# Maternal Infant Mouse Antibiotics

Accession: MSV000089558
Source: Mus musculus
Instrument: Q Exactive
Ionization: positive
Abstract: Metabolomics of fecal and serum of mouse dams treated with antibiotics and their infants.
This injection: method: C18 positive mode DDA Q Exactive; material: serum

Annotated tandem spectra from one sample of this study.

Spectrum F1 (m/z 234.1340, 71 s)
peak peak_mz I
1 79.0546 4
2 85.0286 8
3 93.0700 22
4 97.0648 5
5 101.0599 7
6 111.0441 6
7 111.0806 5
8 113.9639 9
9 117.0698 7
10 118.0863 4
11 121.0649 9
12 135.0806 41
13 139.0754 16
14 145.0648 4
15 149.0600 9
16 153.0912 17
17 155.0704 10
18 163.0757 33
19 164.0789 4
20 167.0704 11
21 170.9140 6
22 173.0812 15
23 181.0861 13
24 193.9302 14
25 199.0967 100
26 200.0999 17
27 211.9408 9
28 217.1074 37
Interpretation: The ion is C10H20NO5+.
Assigned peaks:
- 79.0546 C6H7+
- 85.0286 C4H5O2+
- 93.0700 C7H9+
- 97.0648 C6H9O+
- 101.0599 C5H9O2+
- 111.0441 C6H7O2+
- 111.0806 C7H11O+
- 117.0698 C9H9+
- 121.0649 C8H9O+
- 135.0806 C9H11O+
- 139.0754 C8H11O2+
- 149.0600 C9H9O2+
- 153.0912 C9H13O2+
- 155.0704 C8H11O3+
- 163.0757 C10H11O2+
- 167.0704 C9H11O3+
- 173.0812 C8H13O4+
- 181.0861 C10H13O3+
- 199.0967 C10H15O4+
- 217.1074 C10H17O5+

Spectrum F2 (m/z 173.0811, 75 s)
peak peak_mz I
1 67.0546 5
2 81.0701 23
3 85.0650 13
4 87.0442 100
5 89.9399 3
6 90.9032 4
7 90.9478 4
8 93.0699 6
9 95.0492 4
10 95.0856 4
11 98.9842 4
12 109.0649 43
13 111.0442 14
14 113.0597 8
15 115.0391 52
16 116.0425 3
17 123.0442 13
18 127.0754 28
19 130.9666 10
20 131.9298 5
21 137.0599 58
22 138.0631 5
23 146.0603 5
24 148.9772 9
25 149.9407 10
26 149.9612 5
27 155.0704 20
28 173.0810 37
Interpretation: The ion is C8H13O4+.
Assigned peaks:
- 67.0546 C5H7+
- 81.0701 C6H9+
- 85.0650 C5H9O+
- 87.0442 C4H7O2+
- 93.0699 C7H9+
- 109.0649 C7H9O+
- 111.0442 C6H7O2+
- 113.0597 C6H9O2+
- 115.0391 C5H7O3+
- 123.0442 C7H7O2+
- 127.0754 C7H11O2+
- 137.0599 C8H9O2+
- 155.0704 C8H11O3+
- 173.0810 C8H13O4+ (precursor)

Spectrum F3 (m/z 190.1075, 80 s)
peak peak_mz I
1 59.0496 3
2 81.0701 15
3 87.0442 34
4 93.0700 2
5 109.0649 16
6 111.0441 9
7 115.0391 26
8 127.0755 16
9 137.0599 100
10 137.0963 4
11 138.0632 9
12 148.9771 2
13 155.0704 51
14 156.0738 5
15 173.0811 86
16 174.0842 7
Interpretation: The ion is C8H16NO4+.
Assigned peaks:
- 81.0701 C6H9+
- 87.0442 C4H7O2+
- 109.0649 C7H9O+
- 111.0441 C6H7O2+
- 115.0391 C5H7O3+
- 127.0755 C7H11O2+
- 137.0599 C8H9O2+
- 155.0704 C8H11O3+
- 173.0811 C8H13O4+

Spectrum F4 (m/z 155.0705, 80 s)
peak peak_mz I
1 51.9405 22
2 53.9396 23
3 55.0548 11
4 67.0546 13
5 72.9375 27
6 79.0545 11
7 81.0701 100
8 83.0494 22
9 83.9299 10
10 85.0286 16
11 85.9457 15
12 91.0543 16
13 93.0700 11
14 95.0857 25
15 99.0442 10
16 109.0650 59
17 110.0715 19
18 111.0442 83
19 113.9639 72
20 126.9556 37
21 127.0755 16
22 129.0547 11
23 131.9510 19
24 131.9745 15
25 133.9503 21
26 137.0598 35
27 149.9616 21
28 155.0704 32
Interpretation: The ion is C8H11O3+.
Assigned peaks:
- 55.0548 C4H7+
- 67.0546 C5H7+
- 79.0545 C6H7+
- 81.0701 C6H9+
- 83.0494 C5H7O+
- 85.0286 C4H5O2+
- 91.0543 C7H7+
- 93.0700 C7H9+
- 99.0442 C5H7O2+
- 109.0650 C7H9O+
- 111.0442 C6H7O2+
- 127.0755 C7H11O2+
- 129.0547 C6H9O3+
- 137.0598 C8H9O2+
- 155.0704 C8H11O3+ (precursor)

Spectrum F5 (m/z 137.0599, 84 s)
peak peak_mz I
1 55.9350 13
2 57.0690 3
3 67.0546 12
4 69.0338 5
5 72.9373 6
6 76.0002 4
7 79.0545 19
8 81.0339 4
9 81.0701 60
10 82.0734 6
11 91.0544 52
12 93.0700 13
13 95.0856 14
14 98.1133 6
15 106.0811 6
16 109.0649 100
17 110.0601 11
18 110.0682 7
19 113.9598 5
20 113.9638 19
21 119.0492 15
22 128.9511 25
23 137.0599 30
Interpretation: The ion is C8H9O2+.
Assigned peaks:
- 67.0546 C5H7+
- 69.0338 C4H5O+
- 79.0545 C6H7+
- 81.0339 C5H5O+
- 81.0701 C6H9+
- 91.0544 C7H7+
- 93.0700 C7H9+
- 109.0649 C7H9O+
- 119.0492 C8H7O+
- 137.0599 C8H9O2+ (precursor)

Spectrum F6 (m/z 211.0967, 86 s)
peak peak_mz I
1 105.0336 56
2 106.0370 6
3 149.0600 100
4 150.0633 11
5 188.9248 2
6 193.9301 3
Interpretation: Ion C11H15O4+, likely [M+H]+ of C11H14O4; structure open. Class: Benzene and substituted derivatives.
Structure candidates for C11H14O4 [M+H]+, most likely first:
- 2-(2-Hydroxyethoxy)ethyl benzoate, O=C(OCCOCCO)c1ccccc1 0.57
- other 0.43
Assigned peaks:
- 105.0336 C7H5O+
- 149.0600 C9H9O2+

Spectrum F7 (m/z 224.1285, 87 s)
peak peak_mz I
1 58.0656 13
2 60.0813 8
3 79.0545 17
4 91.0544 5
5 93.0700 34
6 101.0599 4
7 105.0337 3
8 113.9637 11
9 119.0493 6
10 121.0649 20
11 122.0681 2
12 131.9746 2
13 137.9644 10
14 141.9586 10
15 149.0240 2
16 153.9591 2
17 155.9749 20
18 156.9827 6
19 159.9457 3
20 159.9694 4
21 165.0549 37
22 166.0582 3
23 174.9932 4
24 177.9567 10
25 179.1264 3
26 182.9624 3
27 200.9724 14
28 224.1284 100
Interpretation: The ion is C12H18NO3+.
Assigned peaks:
- 58.0656 C3H8N+
- 60.0813 C3H10N+
- 79.0545 C6H7+
- 91.0544 C7H7+
- 93.0700 C7H9+
- 101.0599 C5H9O2+
- 105.0337 C7H5O+
- 119.0493 C8H7O+
- 121.0649 C8H9O+
- 165.0549 C9H9O3+
- 224.1284 C12H18NO3+ (precursor)

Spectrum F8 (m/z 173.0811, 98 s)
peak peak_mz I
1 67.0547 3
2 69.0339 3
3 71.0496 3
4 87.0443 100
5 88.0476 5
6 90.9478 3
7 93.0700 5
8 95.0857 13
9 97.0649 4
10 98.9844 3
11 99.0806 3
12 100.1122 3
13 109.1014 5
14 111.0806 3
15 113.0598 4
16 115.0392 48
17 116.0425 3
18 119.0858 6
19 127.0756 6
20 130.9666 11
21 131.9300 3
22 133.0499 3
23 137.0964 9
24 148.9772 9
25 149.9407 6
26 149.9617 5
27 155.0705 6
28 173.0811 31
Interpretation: The ion is C8H13O4+.
Assigned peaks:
- 87.0443 C4H7O2+
- 93.0700 C7H9+
- 95.0857 C7H11+
- 97.0649 C6H9O+
- 113.0598 C6H9O2+
- 115.0392 C5H7O3+
- 127.0756 C7H11O2+
- 155.0705 C8H11O3+
- 173.0811 C8H13O4+ (precursor)

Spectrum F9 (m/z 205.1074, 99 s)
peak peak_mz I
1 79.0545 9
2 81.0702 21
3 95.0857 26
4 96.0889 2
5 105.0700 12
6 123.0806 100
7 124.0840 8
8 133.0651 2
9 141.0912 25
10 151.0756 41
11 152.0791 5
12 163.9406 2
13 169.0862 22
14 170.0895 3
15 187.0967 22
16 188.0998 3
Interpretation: Ion C9H17O5+, likely [M+H]+ of C9H16O5; structure open.
Assigned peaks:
- 79.0545 C6H7+
- 81.0702 C6H9+
- 95.0857 C7H11+
- 105.0700 C8H9+
- 123.0806 C8H11O+
- 141.0912 C8H13O2+
- 151.0756 C9H11O2+
- 169.0862 C9H13O3+
- 187.0967 C9H15O4+

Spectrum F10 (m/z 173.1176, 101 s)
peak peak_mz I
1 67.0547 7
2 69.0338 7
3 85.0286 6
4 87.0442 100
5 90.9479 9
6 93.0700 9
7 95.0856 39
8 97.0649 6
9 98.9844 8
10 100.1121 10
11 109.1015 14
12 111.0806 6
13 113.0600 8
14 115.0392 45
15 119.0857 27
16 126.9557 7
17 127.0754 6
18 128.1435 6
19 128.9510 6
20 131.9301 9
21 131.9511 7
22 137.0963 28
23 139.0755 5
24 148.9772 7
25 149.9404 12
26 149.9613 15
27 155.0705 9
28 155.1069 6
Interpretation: The ion is C9H17O3+.
Assigned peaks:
- 67.0547 C5H7+
- 69.0338 C4H5O+
- 85.0286 C4H5O2+
- 87.0442 C4H7O2+
- 93.0700 C7H9+
- 95.0856 C7H11+
- 97.0649 C6H9O+
- 109.1015 C8H13+
- 111.0806 C7H11O+
- 113.0600 C6H9O2+
- 115.0392 C5H7O3+
- 119.0857 C9H11+
- 127.0754 C7H11O2+
- 137.0963 C9H13O+
- 139.0755 C8H11O2+
- 155.1069 C9H15O2+

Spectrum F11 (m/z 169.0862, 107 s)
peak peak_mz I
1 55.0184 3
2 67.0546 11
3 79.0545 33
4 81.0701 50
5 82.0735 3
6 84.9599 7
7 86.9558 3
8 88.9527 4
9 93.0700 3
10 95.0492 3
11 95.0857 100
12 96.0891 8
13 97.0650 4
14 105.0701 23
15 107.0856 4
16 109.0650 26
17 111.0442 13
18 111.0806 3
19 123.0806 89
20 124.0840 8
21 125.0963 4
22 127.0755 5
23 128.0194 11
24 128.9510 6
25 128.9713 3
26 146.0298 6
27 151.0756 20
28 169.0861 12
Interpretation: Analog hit: Terrein | CCCC1CC(=O)C(=O)C1=O | [M+H]+ | delta +14.0157 | +CH2. Ion C9H13O3+, neutral C9H12O3. Most simply one more CH2 (methylated form or homolog), position undetermined. The link is tentative.
Assigned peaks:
- 55.0184 C3H3O+
- 67.0546 C5H7+
- 79.0545 C6H7+
- 81.0701 C6H9+
- 93.0700 C7H9+
- 95.0492 C6H7O+
- 95.0857 C7H11+
- 97.0650 C6H9O+
- 105.0701 C8H9+
- 107.0856 C8H11+
- 109.0650 C7H9O+
- 111.0442 C6H7O2+
- 111.0806 C7H11O+
- 123.0806 C8H11O+
- 127.0755 C7H11O2+
- 151.0756 C9H11O2+
- 169.0861 C9H13O3+ (precursor)

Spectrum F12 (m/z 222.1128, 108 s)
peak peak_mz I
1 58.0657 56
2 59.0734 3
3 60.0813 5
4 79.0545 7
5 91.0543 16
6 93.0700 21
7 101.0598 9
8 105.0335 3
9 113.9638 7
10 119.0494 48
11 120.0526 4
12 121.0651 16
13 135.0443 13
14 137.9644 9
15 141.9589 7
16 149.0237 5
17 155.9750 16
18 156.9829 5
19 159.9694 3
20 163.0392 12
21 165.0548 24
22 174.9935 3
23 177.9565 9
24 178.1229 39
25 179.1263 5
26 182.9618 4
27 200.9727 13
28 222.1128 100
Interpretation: The ion is C12H16NO3+.
Assigned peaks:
- 58.0657 C3H8N+
- 60.0813 C3H10N+
- 79.0545 C6H7+
- 91.0543 C7H7+
- 93.0700 C7H9+
- 101.0598 C5H9O2+
- 105.0335 C7H5O+
- 119.0494 C8H7O+
- 121.0651 C8H9O+
- 135.0443 C8H7O2+
- 149.0237 C8H5O3+
- 163.0392 C9H7O3+
- 165.0548 C9H9O3+
- 178.1229 C11H16NO+
- 222.1128 C12H16NO3+ (precursor)
